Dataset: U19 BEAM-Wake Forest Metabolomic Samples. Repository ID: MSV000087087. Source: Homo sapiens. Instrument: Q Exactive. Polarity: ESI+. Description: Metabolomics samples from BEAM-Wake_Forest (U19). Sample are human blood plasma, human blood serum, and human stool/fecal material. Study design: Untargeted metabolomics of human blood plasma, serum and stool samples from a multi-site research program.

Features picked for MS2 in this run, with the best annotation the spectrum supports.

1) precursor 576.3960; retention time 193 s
[89.060:100](C4H9O2+)  [133.086:56](C6H13O3+)  [59.050:27](C3H7O+)  [103.076:18](C5H11O2+)  [147.102:11](C7H15O3+)  [87.044:11](C4H7O2+)  [177.113:9](C8H17O4+)  [101.060:7](C5H9O2+)
[191.128:5](C9H19O4+)  [90.063:4]  [134.090:3]  [131.071:3]  [129.091:2]
Interpretation: C26H58NO12+; most likely C26H54O12 as [M+NH4]+. No structure assigned. Class: Organooxygen compounds. Confidence 0.98.
Candidates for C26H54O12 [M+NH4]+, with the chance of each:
- COCCOCCOCCOCCOCCOCCOCCOCCOCCOCCOCCOC(C)C: 0.21
- CCCOCCOCCOCCOCCOCCOCCOCCOCCOCCOCCOCCOC: 0.09
- CCCOCCOCCOCCOCC(COCCOCCOCCOC)OCCOCCOCCOC: 0.04
- none of these: 0.66

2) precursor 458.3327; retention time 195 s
[59.050:100](C3H7O+)  [89.060:84](C4H9O2+)  [103.076:72](C5H11O2+)  [147.102:46](C7H15O3+)  [133.086:18](C6H13O3+)  [101.060:16](C5H9O2+)  [161.117:14](C8H17O3+)  [205.144:9](C10H21O4+)
[191.128:8](C9H19O4+)  [87.044:7](C4H7O2+)  [117.055:6](C5H9O3+)  [117.091:6](C6H13O2+)  [104.079:4]  [131.071:4]  [148.105:4]  [57.034:3]
[90.063:3]  [441.306:3]  [249.170:3]  [60.053:3]  [263.185:3]  [91.888:2]  [115.076:2]  [73.065:2]
[219.159:2]  [87.081:2]  [145.086:2]  [383.264:2]
Interpretation: C21H48NO9+; most likely C21H44O9 as [M+NH4]+. No structure assigned. Class: Organooxygen compounds. Confidence 0.96.
Candidates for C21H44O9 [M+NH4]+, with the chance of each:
- CCCCOCCOCCOCCOCCOCCOCCOCCOCCOC: 0.17
- none of these: 0.83

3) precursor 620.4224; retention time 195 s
[89.060:100](C4H9O2+)  [133.086:59](C6H13O3+)  [87.044:14](C4H7O2+)  [59.050:14](C3H7O+)  [147.102:12](C7H15O3+)  [103.075:12](C5H11O2+)  [177.112:9](C8H17O4+)  [90.063:5]
[131.071:5](C6H11O3+)  [120.081:5]  [101.060:4](C5H9O2+)  [134.090:3]  [191.128:3]  [157.141:3]  [536.527:3]  [73.029:3]
[566.988:3]  [555.005:3]  [300.271:3]  [451.769:3]  [221.139:2]  [88.964:2]
Interpretation: C28H62NO13+; most likely C28H58O13 as [M+NH4]+. No structure assigned. Class: Organooxygen compounds. Confidence 0.95.

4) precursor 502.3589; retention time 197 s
[89.060:100](C4H9O2+)  [59.050:100](C3H7O+)  [103.076:60](C5H11O2+)  [147.102:43](C7H15O3+)  [133.086:32](C6H13O3+)  [101.060:17](C5H9O2+)  [205.144:11](C10H21O4+)  [87.044:10](C4H7O2+)
[161.117:9](C8H17O3+)  [117.055:9](C5H9O3+)  [191.128:8](C9H19O4+)  [117.091:6](C6H13O2+)  [131.071:5](C6H11O3+)  [90.063:4]  [60.053:3]  [177.112:3]
[104.079:3]  [87.081:3]  [148.105:3]  [145.086:3]  [57.034:2]
Interpretation: C23H52NO10+; most likely C23H48O10 as [M+NH4]+. No structure assigned. Confidence 0.97.
Candidates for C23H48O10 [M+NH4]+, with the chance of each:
- CCCCOCCOCCOCCOCCOCCOCCOCCOCCOCCOC: 0.20
- none of these: 0.80

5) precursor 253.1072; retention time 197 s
[193.087:100](C11H13O3+ loss of C2H4O2)  [123.081:17](C8H11O+ loss of C5H6O4)  [207.102:13](C12H15O3+ loss of CH2O2)  [194.090:10]  [169.086:10](C9H13O3+ loss of C4H4O2)  [235.097:10](C13H15O4+ loss of H2O)  [253.107:10](C13H17O5+ (precursor))  [107.086:9](C8H11+ loss of C5H6O5)
[208.043:9]  [111.081:8](C7H11O+ loss of C6H6O4)  [195.102:8](C11H15O3+ loss of C2H2O2)  [179.071:6](C10H11O3+ loss of C3H6O2)  [153.091:6](C9H13O2+ loss of C4H4O3)  [175.112:6](C12H15O+ loss of CH2O4)  [90.977:5]  [135.081:5](C9H11O+ loss of C4H6O4)
[97.065:4](C6H9O+ loss of C7H8O4)  [217.123:4]  [232.123:4]  [137.096:4]  [186.139:4]  [123.042:4]  [159.117:4]  [236.037:4]
[177.128:3]  [81.070:3]  [179.107:3]  [170.201:3]
Interpretation: C13H17O5+; most likely C13H16O5 as [M+H]+. No structure assigned. Confidence 0.81.
